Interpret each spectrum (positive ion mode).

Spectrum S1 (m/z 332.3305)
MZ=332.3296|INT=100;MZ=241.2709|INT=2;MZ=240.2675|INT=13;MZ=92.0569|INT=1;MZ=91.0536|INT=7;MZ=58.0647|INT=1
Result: Benzyl-dimethyl-tetradecylammonium, CCCCCCCCCCCCCC[N+](C)(C)Cc1ccccc1 or a close isomer (C23H42N, [M]+). RT 9.3 min.
Ranked candidates for C23H42N [M]+: 0.96 Benzyl-dimethyl-tetradecylammonium, CCCCCCCCCCCCCC[N+](C)(C)Cc1ccccc1 | 0.04 not listed
Peak formulas, by exact mass: 332.3296 C23H42N+ (precursor) | 240.2675 C16H34N+ | 91.0536 C7H7+ | 58.0647 C3H8N+

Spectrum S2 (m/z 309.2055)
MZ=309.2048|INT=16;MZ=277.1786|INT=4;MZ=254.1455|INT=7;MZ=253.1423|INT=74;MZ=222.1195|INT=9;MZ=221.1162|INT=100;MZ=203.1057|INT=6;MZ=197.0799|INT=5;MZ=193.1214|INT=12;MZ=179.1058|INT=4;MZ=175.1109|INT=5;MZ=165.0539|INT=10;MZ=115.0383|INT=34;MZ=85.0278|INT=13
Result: C18H29O4+; most likely C18H28O4 as [M+H]+. No structure assigned. RT 9.3 min.
Peak formulas, by exact mass: 309.2048 C18H29O4+ (precursor) | 277.1786 C17H25O3+ | 253.1423 C14H21O4+ | 221.1162 C13H17O3+ | 197.0799 C10H13O4+ | 193.1214 C12H17O2+ | 175.1109 C12H15O+ | 165.0539 C9H9O3+ | 115.0383 C5H7O3+ | 85.0278 C4H5O2+

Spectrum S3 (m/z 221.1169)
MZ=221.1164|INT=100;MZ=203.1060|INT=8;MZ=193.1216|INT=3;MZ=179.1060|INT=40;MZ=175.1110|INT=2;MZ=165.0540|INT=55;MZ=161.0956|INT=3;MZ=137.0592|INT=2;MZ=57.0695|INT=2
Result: The ion is C13H17O3+. RT 9.4 min.
Peak formulas, by exact mass: 221.1164 C13H17O3+ (precursor) | 203.1060 C13H15O2+ | 193.1216 C12H17O2+ | 179.1060 C11H15O2+ | 165.0540 C9H9O3+ | 161.0956 C11H13O+

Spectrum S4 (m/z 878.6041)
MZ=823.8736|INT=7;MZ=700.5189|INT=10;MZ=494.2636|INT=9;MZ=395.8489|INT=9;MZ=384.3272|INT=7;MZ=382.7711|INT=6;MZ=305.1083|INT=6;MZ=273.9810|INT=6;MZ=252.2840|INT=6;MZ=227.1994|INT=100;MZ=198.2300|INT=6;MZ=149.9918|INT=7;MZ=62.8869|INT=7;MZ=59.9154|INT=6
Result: No confident match or formula. RT 9.7 min.

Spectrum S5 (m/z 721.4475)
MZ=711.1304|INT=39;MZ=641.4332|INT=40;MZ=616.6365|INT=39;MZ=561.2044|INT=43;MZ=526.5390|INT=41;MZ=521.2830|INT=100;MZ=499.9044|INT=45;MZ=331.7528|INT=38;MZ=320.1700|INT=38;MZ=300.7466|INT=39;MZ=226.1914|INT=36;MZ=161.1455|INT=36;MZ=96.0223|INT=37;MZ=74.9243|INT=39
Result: No confident match or formula. RT 9.9 min.

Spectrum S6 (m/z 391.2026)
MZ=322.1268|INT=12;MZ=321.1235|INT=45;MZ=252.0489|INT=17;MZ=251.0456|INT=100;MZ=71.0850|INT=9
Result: C22H32O4P+; most likely C22H31O4P as [M+H]+. No structure assigned. RT 9.9 min.
Ranked candidates for C22H31O4P [M+H]+: 0.21 bis[4-(2-methylbutan-2-yl)phenyl] hydrogen phosphate, CCC(C)(C)c1ccc(OP(=O)(O)Oc2ccc(C(C)(C)CC)cc2)cc1 | 0.04 Isodecyl diphenyl phosphate, CC(C)CCCCCCCOP(=O)(Oc1ccccc1)Oc1ccccc1 | 0.75 not listed
Peak formulas, by exact mass: 321.1235 C17H22O4P+ | 251.0456 C12H12O4P+ | 71.0850 C5H11+

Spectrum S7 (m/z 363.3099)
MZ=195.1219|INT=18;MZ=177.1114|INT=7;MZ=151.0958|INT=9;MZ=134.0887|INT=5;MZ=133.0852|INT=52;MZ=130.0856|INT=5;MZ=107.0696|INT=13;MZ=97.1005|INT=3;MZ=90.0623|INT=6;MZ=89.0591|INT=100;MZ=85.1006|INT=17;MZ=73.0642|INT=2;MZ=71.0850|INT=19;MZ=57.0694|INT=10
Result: Level 3: C20H42O5 | [M+H]+ | 3,6,9,12-Tetraoxatetracosan-1-ol or isomer | CCCCCCCCCCCCOCCOCCOCCOCCO The spectrum does not place double bonds or branches. RT 10.2 min.
Peak formulas, by exact mass: 195.1219 C8H19O5+ | 151.0958 C6H15O4+ | 107.0696 C4H11O3+ | 97.1005 C7H13+ | 85.1006 C6H13+ | 73.0642 C4H9O+ | 71.0850 C5H11+ | 57.0694 C4H9+

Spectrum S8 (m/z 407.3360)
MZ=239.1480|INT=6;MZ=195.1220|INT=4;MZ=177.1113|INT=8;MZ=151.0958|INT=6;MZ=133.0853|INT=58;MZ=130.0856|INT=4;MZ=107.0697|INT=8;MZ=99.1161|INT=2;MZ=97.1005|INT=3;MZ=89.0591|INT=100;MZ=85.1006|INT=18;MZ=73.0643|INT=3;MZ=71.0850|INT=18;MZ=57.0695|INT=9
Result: Level 2: Laureth-5 | C22H46O6 | [M+H]+ | CCCCCCCCCCCCOCCOCCOCCOCCOCCO The spectrum does not place double bonds or branches. RT 10.2 min.
Peak formulas, by exact mass: 239.1480 C10H23O6+ | 195.1220 C8H19O5+ | 151.0958 C6H15O4+ | 99.1161 C7H15+ | 97.1005 C7H13+ | 85.1006 C6H13+ | 73.0643 C4H9O+ | 71.0850 C5H11+ | 57.0695 C4H9+

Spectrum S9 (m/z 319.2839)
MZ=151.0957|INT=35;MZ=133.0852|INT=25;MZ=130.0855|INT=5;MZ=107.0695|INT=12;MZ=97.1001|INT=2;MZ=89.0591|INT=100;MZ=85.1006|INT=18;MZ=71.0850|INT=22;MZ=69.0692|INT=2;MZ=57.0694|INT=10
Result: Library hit: Triethylene Glycol Monododecyl Ether; C18H38O4; [M+H]+; C(CCCCCC)CCCCCOCCOCCOCCO. Chain, branch and double-bond positions are not determined. RT 10.2 min.
Peak formulas, by exact mass: 151.0957 C6H15O4+ | 107.0695 C4H11O3+ | 97.1001 C7H13+ | 85.1006 C6H13+ | 71.0850 C5H11+ | 57.0694 C4H9+

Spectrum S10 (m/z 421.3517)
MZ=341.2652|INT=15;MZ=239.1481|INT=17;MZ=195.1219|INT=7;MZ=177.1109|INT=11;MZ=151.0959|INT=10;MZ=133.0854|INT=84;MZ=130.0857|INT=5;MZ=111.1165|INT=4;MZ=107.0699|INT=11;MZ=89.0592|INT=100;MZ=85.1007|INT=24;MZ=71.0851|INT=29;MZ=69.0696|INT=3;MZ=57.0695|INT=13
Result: C23H49O6+; most likely C23H48O6 as [M+H]+. No structure assigned. RT 10.3 min.
Ranked candidates for C23H48O6 [M+H]+: 0.48 2-[2-[2-[2-(2-tridecoxyethoxy)ethoxy]ethoxy]ethoxy]ethanol, CCCCCCCCCCCCCOCCOCCOCCOCCOCCO | 0.52 not listed
Peak formulas, by exact mass: 239.1481 C10H23O6+ | 195.1219 C8H19O5+ | 151.0959 C6H15O4+ | 107.0699 C4H11O3+ | 85.1007 C6H13+ | 71.0851 C5H11+ | 57.0695 C4H9+

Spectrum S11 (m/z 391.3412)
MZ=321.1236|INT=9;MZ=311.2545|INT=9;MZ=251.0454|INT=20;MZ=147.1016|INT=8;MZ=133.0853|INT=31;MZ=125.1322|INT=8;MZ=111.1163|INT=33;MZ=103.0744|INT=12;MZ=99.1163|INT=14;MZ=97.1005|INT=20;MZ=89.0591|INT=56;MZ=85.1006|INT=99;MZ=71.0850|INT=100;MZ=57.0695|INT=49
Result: C22H47O5+; most likely C22H46O5 as [M+H]+. No structure assigned. RT 10.4 min.
Ranked candidates for C22H46O5 [M+H]+: 0.15 2-[2-[2-(2-tetradecoxyethoxy)ethoxy]ethoxy]ethanol, CCCCCCCCCCCCCCOCCOCCOCCOCCO | 0.03 CCCCCCCCCCCCCOCC(C)OCCOCCOCCO (in silico) | 0.82 not listed
Peak formulas, by exact mass: 147.1016 C7H15O3+ | 125.1322 C9H17+ | 111.1163 C8H15+ | 103.0744 C5H11O2+ | 99.1163 C7H15+ | 97.1005 C7H13+ | 85.1006 C6H13+ | 71.0850 C5H11+ | 57.0695 C4H9+

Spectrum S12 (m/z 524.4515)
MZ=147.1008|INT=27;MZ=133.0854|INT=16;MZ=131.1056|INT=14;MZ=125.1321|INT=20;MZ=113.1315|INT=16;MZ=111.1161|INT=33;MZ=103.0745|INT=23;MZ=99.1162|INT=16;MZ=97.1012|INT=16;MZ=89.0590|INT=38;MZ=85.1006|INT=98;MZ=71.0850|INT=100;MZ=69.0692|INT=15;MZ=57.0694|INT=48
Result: C28H62NO7+; most likely C28H58O7 as [M+NH4]+. No structure assigned. RT 10.7 min.
Ranked candidates for C28H58O7 [M+NH4]+: 0.21 CCCCCCCCCCCCCOCC(C)OCC(C)OCC(C)OCCOCCOCCO | 0.79 not listed
Peak formulas, by exact mass: 147.1008 C7H15O3+ | 131.1056 C7H15O2+ | 125.1321 C9H17+ | 113.1315 C8H17+ | 111.1161 C8H15+ | 103.0745 C5H11O2+ | 99.1162 C7H15+ | 97.1012 C7H13+ | 85.1006 C6H13+ | 71.0850 C5H11+ | 69.0692 C5H9+ | 57.0694 C4H9+

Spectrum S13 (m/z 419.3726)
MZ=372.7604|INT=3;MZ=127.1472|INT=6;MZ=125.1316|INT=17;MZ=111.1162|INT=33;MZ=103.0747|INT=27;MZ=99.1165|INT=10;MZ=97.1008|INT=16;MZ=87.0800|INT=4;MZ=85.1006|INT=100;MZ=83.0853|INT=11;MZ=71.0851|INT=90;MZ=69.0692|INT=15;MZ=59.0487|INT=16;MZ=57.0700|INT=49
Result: C24H51O5+; most likely C24H50O5 as [M+H]+. No structure assigned. Likely class: Organooxygen compounds. RT 10.8 min.
Ranked candidates for C24H50O5 [M+H]+: 0.09 CCCCCCCCCCCCOCC(C)OCC(C)OCC(C)OCC(C)O | 0.03 CCCCCCCCCCCCCOCC(C)OCC(C)OCC(C)OCCO (in silico) | 0.88 not listed
Peak formulas, by exact mass: 127.1472 C9H19+ | 125.1316 C9H17+ | 111.1162 C8H15+ | 103.0747 C5H11O2+ | 99.1165 C7H15+ | 97.1008 C7H13+ | 85.1006 C6H13+ | 83.0853 C6H11+ | 71.0851 C5H11+ | 69.0692 C5H9+ | 59.0487 C3H7O+ | 57.0700 C4H9+

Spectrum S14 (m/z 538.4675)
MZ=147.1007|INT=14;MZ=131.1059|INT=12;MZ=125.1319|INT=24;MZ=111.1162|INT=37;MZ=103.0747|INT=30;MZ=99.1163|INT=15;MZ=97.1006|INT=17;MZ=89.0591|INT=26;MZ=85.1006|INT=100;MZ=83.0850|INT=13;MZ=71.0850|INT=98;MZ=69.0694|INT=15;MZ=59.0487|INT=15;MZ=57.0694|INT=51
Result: C29H64NO7+; most likely C29H60O7 as [M+NH4]+. No structure assigned. RT 10.9 min.
Ranked candidates for C29H60O7 [M+NH4]+: 0.25 CCCCCCCCCCCCCOCC(C)OCC(C)OCC(C)OCC(C)OCCOCCO | 0.04 CCCCCCCCCCCCCCOCC(C)OCC(C)OCC(C)OCCOCCOCCO | 0.03 CCCCCCCCCCCCCCCOCC(C)OCC(C)OCCOCCOCCOCCO | 0.68 not listed
Peak formulas, by exact mass: 147.1007 C7H15O3+ | 131.1059 C7H15O2+ | 125.1319 C9H17+ | 111.1162 C8H15+ | 103.0747 C5H11O2+ | 99.1163 C7H15+ | 97.1006 C7H13+ | 85.1006 C6H13+ | 83.0850 C6H11+ | 71.0850 C5H11+ | 69.0694 C5H9+ | 59.0487 C3H7O+ | 57.0694 C4H9+

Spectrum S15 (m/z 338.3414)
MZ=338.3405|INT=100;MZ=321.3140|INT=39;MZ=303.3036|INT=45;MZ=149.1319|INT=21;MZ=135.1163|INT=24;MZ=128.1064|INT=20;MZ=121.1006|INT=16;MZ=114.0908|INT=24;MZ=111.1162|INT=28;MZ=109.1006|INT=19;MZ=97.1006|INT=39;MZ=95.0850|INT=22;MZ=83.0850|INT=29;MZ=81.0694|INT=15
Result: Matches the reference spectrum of FA 22:1 amide: C22H43NO, ion [M+H]+. Double-bond position and branching are not determined. RT 11.5 min.
Peak formulas, by exact mass: 338.3405 C22H44NO+ (precursor) | 321.3140 C22H41O+ | 303.3036 C22H39+ | 149.1319 C11H17+ | 135.1163 C10H15+ | 128.1064 C7H14NO+ | 121.1006 C9H13+ | 114.0908 C6H12NO+ | 111.1162 C8H15+ | 109.1006 C8H13+ | 97.1006 C7H13+ | 95.0850 C7H11+ | 83.0850 C6H11+ | 81.0694 C6H9+

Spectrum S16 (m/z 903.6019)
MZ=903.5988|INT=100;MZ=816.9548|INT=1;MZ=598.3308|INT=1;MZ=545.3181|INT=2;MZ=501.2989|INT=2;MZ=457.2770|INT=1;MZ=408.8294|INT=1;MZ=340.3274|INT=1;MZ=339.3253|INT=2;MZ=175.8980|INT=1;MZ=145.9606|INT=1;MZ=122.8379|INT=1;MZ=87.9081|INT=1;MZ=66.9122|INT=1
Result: No annotation. RT 11.6 min.

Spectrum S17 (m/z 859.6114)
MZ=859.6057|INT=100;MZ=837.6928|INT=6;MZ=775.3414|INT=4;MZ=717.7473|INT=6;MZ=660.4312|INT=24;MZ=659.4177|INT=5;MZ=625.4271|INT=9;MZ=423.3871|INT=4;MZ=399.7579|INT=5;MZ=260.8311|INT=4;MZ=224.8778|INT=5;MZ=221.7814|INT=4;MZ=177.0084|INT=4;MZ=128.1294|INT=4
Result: No confident match or formula. RT 12.1 min.

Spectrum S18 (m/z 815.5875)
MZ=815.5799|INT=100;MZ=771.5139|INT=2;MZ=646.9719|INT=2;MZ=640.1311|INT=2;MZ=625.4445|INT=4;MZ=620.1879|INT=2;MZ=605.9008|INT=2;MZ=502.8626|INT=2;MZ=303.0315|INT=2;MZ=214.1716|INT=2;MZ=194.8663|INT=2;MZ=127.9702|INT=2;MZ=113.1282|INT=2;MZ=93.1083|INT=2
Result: Unassigned. RT 12.2 min.

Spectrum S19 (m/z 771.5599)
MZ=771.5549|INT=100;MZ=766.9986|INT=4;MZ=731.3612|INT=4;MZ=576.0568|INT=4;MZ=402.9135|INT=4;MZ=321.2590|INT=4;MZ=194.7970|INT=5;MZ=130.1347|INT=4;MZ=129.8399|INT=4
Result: Unknown. RT 12.2 min.

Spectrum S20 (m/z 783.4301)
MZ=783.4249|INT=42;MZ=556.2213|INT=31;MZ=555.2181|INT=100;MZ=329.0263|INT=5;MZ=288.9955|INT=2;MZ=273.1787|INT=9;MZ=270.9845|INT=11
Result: No annotation. RT 12.2 min.

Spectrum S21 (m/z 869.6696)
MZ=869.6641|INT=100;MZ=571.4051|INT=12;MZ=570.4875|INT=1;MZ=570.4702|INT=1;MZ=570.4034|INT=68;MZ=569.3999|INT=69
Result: Unknown. RT 12.8 min.

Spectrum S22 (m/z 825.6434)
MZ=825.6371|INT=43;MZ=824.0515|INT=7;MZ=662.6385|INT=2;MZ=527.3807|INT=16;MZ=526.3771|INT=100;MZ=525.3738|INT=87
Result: No confident match or formula. RT 12.8 min.

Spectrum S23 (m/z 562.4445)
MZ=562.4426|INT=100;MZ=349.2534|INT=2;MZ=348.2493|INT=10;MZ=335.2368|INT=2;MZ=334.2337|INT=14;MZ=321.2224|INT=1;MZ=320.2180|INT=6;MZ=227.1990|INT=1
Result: C32H61NNaO5+; most likely C32H61NO5 as [M+Na]+. No structure assigned. RT 12.8 min.
Ranked candidates for C32H61NO5 [M+Na]+: 0.14 2-(8-tetradecanoyloxyhexadecanoylamino)acetic acid, CCCCCCCCCCCCCC(=O)OC(CCCCCCCC)CCCCCCC(=O)NCC(=O)O | 0.07 CC(C)CCCCCCCCCCC(=O)OC(CCCCCCCCCCC(C)C)CC(=O)NCC(=O)O | 0.06 CCCCCCCCCCCCCC(=O)OC(CCCCCCCCCCCCC)CC(=O)NCC(=O)O (in silico) | 0.73 not listed
Peak formulas, by exact mass: 562.4426 C32H61NNaO5+ (precursor) | 348.2493 C19H35NNaO3+ | 334.2337 C18H33NNaO3+ | 320.2180 C17H31NNaO3+ | 227.1990 C14H27O2+

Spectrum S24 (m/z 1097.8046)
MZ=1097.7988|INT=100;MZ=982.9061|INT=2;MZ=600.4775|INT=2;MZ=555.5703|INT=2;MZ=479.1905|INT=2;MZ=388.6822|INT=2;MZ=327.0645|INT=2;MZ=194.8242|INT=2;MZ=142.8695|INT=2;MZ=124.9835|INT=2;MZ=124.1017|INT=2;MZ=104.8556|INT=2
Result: Unassigned. RT 13.3 min.

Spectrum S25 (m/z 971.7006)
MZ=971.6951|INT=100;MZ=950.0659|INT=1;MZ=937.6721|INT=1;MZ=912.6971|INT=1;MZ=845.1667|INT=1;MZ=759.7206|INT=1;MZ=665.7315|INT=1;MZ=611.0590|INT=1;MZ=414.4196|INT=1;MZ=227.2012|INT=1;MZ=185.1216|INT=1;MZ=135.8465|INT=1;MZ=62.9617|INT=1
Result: Not annotated. RT 13.3 min.

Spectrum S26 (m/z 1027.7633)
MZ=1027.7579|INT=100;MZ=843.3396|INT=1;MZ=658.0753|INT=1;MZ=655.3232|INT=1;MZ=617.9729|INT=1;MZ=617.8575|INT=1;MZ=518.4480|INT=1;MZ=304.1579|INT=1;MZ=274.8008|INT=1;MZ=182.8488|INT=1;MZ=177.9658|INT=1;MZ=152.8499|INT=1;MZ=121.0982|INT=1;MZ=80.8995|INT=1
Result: Unknown. RT 13.4 min.

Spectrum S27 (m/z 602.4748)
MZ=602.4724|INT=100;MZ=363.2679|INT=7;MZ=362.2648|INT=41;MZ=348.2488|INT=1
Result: C35H65NNaO5+; most likely C35H65NO5 as [M+Na]+. No structure assigned. RT 13.5 min.
Ranked candidates for C35H65NO5 [M+Na]+: 0.13 COC(=O)CNC(=O)CC(CCCCCCCCCCCC(C)C)OC(=O)CCC=CCCCCCCCC(C)C | 0.12 2-[9-[(Z)-pentadec-9-enoyl]oxyoctadecanoylamino]acetic acid, CCCCCC=CCCCCCCCC(=O)OC(CCCCCCCCC)CCCCCCCC(=O)NCC(=O)O | 0.07 CC(C)CCCCCCCC=CCCC(=O)OC(CCCCCCCCCCCCC(C)C)CC(=O)NCC(=O)O (in silico) | 0.68 not listed
Peak formulas, by exact mass: 602.4724 C35H65NNaO5+ (precursor) | 362.2648 C20H37NNaO3+

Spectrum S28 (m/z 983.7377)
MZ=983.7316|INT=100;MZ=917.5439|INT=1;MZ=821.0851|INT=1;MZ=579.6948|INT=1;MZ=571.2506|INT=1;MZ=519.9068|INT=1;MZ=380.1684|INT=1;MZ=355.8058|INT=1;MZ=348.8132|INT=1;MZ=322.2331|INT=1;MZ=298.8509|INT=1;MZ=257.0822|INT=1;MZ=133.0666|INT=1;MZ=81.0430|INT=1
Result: Not annotated. RT 13.6 min.

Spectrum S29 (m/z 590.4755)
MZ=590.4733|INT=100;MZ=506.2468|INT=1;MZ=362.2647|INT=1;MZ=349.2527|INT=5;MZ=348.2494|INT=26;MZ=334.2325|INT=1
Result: C34H65NNaO5+; most likely C34H65NO5 as [M+Na]+. No structure assigned. Likely class: Carboxylic acids and derivatives. RT 13.9 min.
Ranked candidates for C34H65NO5 [M+Na]+: 0.30 CC(C)CCCCCCCCCCCC(=O)OC(CCCCCCCCCCCC(C)C)CC(=O)NCC(=O)O | 0.19 NAGly 15:0/17:0, CCCCCCCCCCCCCCC(=O)OC(CCCCCCCC)CCCCCCCC(=O)NCC(=O)O | 0.06 CCCCCCCCCCCCCCC(CC(=O)NCC(=O)O)OC(=O)CCCCCCCCCCCC(C)C | 0.45 not listed
Peak formulas, by exact mass: 590.4733 C34H65NNaO5+ (precursor) | 362.2647 C20H37NNaO3+ | 348.2494 C19H35NNaO3+

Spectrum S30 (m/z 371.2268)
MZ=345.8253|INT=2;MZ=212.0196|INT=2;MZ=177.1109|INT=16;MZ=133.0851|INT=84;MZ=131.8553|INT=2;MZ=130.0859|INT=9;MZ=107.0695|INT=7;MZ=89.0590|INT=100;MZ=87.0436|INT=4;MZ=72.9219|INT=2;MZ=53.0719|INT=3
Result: Octaethylene glycol, OCCOCCOCCOCCOCCOCCOCCOCCO or a close isomer (C16H34O9, [M+H]+). Likely class: Organooxygen compounds. RT 14.1 min.
Ranked candidates for C16H34O9 [M+H]+: 0.46 Octaethylene glycol, OCCOCCOCCOCCOCCOCCOCCOCCO | 0.54 not listed
Peak formulas, by exact mass: 177.1109 C8H17O4+ | 107.0695 C4H11O3+ | 89.0590 C4H9O2+ | 87.0436 C4H7O2+

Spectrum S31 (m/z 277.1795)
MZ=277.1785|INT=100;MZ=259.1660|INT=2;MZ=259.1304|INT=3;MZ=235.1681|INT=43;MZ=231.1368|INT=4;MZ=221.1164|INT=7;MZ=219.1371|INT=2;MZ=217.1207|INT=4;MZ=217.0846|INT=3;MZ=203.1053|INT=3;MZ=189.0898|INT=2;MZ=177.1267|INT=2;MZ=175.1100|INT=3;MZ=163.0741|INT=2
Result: The ion is C17H25O3+. RT 14.9 min.
Ranked candidates for C17H24O3 [M+H]+: 0.09 (2,6-ditert-butyl-4-formylphenyl) acetate, CC(=O)Oc1c(C(C)(C)C)cc(C=O)cc1C(C)(C)C | 0.06 1-(3,5-ditert-butyl-4-hydroxyphenyl)propane-1,2-dione, CC(=O)C(=O)c1cc(C(C)(C)C)c(O)c(C(C)(C)C)c1 | 0.04 (2,4-ditert-butyl-6-formylphenyl) acetate, CC(=O)Oc1c(C=O)cc(C(C)(C)C)cc1C(C)(C)C | 0.04 3,5-Di-tert-butyl-4-hydroxycinnamic acid, (E)-, CC(C)(C)c1cc(C=CC(=O)O)cc(C(C)(C)C)c1O | 0.77 not listed
Peak formulas, by exact mass: 277.1785 C17H25O3+ (precursor) | 235.1681 C15H23O2+ | 231.1368 C15H19O2+ | 221.1164 C13H17O3+ | 219.1371 C14H19O2+ | 217.1207 C14H17O2+ | 203.1053 C13H15O2+ | 189.0898 C12H13O2+ | 177.1267 C12H17O+ | 175.1100 C12H15O+ | 163.0741 C10H11O2+

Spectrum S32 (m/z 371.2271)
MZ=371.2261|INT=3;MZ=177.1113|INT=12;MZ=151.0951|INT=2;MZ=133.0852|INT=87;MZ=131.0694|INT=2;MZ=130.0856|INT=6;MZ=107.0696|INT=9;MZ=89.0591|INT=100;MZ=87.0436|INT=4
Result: Octaethylene glycol, OCCOCCOCCOCCOCCOCCOCCOCCO or a close isomer (C16H34O9, [M+H]+). RT 15.0 min.
Ranked candidates for C16H34O9 [M+H]+: 0.46 Octaethylene glycol, OCCOCCOCCOCCOCCOCCOCCOCCO | 0.54 not listed
Peak formulas, by exact mass: 371.2261 C16H35O9+ (precursor) | 177.1113 C8H17O4+ | 107.0696 C4H11O3+ | 89.0591 C4H9O2+

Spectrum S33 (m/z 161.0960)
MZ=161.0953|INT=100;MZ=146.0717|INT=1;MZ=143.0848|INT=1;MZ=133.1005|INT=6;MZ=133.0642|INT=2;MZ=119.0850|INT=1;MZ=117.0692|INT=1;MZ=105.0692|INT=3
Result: The ion is C11H13O+. RT 15.0 min.
Peak formulas, by exact mass: 161.0953 C11H13O+ (precursor) | 146.0717 C10H10O+• | 143.0848 C11H11+ | 133.0642 C9H9O+ | 119.0850 C9H11+ | 117.0692 C9H9+ | 105.0692 C8H9+

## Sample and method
Source given for the study: environmental samples
Acquired on: LTQ Orbitrap Elite
Study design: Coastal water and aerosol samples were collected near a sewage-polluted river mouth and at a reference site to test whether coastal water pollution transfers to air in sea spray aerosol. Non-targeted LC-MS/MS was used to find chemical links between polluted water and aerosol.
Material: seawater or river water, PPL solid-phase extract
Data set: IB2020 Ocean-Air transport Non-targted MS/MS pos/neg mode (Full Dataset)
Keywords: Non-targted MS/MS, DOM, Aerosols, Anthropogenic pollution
